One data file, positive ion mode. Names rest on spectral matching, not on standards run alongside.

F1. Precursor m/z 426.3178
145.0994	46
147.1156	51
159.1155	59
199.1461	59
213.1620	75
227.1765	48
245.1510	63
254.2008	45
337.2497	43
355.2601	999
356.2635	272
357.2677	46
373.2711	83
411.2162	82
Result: Tentative: cholic acid (C24H40O5, [M+NH4]+), CC(CCC(=O)O)C1CCC2C3C(O)CC4CC(O)CCC4(C)C3CC(O)C12C, or a close isomer. RT 5.2 min.
Fragment ions: 373.2711: C24H37O3+; 355.2601: C24H35O2+; 337.2497: C24H33O+; 227.1765: C17H23+; 213.1620: C16H21+; 199.1461: C15H19+; 159.1155: C12H15+; 147.1156: C11H15+; 145.0994: C11H13+

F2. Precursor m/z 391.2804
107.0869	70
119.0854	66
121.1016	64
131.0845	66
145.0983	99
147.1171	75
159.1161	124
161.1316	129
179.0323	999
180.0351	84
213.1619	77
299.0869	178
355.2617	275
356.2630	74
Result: Ion formula C24H39O4+; adduct and structure open. Class: Steroids and steroid derivatives. RT 5.3 min.
Fragment ions: 355.2617: C24H35O2+; 213.1619: C16H21+; 179.0323: C9H7O4+; 161.1316: C12H17+; 159.1161: C12H15+; 147.1171: C11H15+; 145.0983: C11H13+; 131.0845: C10H11+; 121.1016: C9H13+; 119.0854: C9H11+
Chance of each structure: 3beta,6beta-Dihydroxychol-4-en-24-oic Acid, CC(CCC(=O)O)C1CCC2C3CC(O)C4=CC(O)CCC4(C)C3CCC12C as [M+H]+ 0.08; 3beta,7beta-Dihydroxychol-5-en-24-oic Acid, CC(CCC(=O)O)C1CCC2C3C(O)C=C4CC(O)CCC4(C)C3CCC12C as [M+H]+ 0.05; Muricholic acid, CC(CCC(=O)O)C1CCC2C3C(O)C(O)C4CC(O)CCC4(C)C3CCC12C as [M+H-H2O]+ 0.05; none of these 0.82

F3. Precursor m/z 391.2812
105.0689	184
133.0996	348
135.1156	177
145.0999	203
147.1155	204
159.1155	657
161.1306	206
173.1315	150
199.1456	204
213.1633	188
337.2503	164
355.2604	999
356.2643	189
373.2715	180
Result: Ion C24H39O4+, likely [M+H]+ of C24H38O4; structure open. RT 5.5 min.
Fragment ions: 373.2715: C24H37O3+; 355.2604: C24H35O2+; 337.2503: C24H33O+; 213.1633: C16H21+; 199.1456: C15H19+; 173.1315: C13H17+; 161.1306: C12H17+; 159.1155: C12H15+; 147.1155: C11H15+; 145.0999: C11H13+; 135.1156: C10H15+; 133.0996: C10H13+; 105.0689: C8H9+
Chance of each structure: CC(CCC(=O)O)C1CCC2C3CC(=O)C4CC(O)CCC4(C)C3CCC12C as [M+H]+ 0.16; 3beta,7beta-Dihydroxychol-5-en-24-oic Acid, CC(CCC(=O)O)C1CCC2C3C(O)C=C4CC(O)CCC4(C)C3CCC12C as [M+H]+ 0.06; Muricholic acid, CC(CCC(=O)O)C1CCC2C3C(O)C(O)C4CC(O)CCC4(C)C3CCC12C as [M+H-H2O]+ 0.04; 12alpha-hydroxy-3-oxo-5beta-cholan-24-oate, CC(CCC(=O)O)C1CCC2C3CCC4CC(=O)CCC4(C)C3CC(O)C12C as [M+H]+ 0.04; none of these 0.70

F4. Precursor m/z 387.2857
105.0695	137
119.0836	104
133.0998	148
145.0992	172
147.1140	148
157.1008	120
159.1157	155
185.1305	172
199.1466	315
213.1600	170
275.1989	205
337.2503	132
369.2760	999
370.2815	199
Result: Ion formula C25H39O3+; adduct and structure open. RT 5.6 min.
Fragment ions: 369.2760: C25H37O2+; 337.2503: C24H33O+; 275.1989: C18H27O2+; 213.1600: C16H21+; 199.1466: C15H19+; 185.1305: C14H17+; 159.1157: C12H15+; 157.1008: C12H13+; 147.1140: C11H15+; 145.0992: C11H13+; 133.0998: C10H13+; 119.0836: C9H11+; 105.0695: C8H9+

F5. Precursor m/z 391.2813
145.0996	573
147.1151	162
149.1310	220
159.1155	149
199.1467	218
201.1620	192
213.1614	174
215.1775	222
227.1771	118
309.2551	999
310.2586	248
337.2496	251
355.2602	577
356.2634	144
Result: C24H38O4, seen as [M+H]+. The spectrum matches 12-Ketolithocholic acid, CC(CCC(=O)O)C1CCC2C3CCC4CC(O)CCC4(C)C3CC(=O)C12C (MSI level 2). RT 5.6 min.
Fragment ions: 355.2602: C24H35O2+; 337.2496: C24H33O+; 309.2551: C23H33+; 227.1771: C17H23+; 215.1775: C16H23+; 213.1614: C16H21+; 201.1620: C15H21+; 199.1467: C15H19+; 159.1155: C12H15+; 149.1310: C11H17+; 147.1151: C11H15+; 145.0996: C11H13+

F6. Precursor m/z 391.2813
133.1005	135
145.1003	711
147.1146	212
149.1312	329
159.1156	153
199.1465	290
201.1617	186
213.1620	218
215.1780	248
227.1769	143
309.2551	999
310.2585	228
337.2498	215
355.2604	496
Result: [M+H]+, C24H38O4, CC(CCC(=O)O)C1CCC2C3CCC4CC(O)CCC4(C)C3CC(=O)C12C, 12-Ketolithocholic acid [level 2]. RT 5.7 min.
Fragment ions: 355.2604: C24H35O2+; 337.2498: C24H33O+; 309.2551: C23H33+; 227.1769: C17H23+; 215.1780: C16H23+; 213.1620: C16H21+; 201.1617: C15H21+; 199.1465: C15H19+; 159.1156: C12H15+; 149.1312: C11H17+; 147.1146: C11H15+; 145.1003: C11H13+; 133.1005: C10H13+

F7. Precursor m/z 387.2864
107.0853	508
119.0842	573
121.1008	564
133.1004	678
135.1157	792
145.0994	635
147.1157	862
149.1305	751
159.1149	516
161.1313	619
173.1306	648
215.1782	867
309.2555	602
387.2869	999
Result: Ion formula C25H39O3+; adduct and structure open. RT 5.7 min.
Fragment ions: 387.2869: precursor; 309.2555: C23H33+; 215.1782: C16H23+; 173.1306: C13H17+; 161.1313: C12H17+; 159.1149: C12H15+; 149.1305: C11H17+; 147.1157: C11H15+; 145.0994: C11H13+; 135.1157: C10H15+; 133.1004: C10H13+; 121.1008: C9H13+; 119.0842: C9H11+; 107.0853: C8H11+

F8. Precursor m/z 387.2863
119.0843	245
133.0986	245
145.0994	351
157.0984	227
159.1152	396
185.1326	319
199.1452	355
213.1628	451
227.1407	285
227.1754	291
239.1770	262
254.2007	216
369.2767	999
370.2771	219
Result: Ion formula C25H39O3+; adduct and structure open. RT 6.0 min.
Fragment ions: 369.2767: C25H37O2+; 239.1770: C18H23+; 227.1754: C17H23+; 227.1407: C16H19O+; 213.1628: C16H21+; 199.1452: C15H19+; 185.1326: C14H17+; 159.1152: C12H15+; 157.0984: C12H13+; 145.0994: C11H13+; 133.0986: C10H13+; 119.0843: C9H11+

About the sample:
Species: Mus musculus
Mass spectrometer: impact
Method: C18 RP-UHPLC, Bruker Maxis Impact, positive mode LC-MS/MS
Tags: GNPS, Metabolomics, mus musculus
Repository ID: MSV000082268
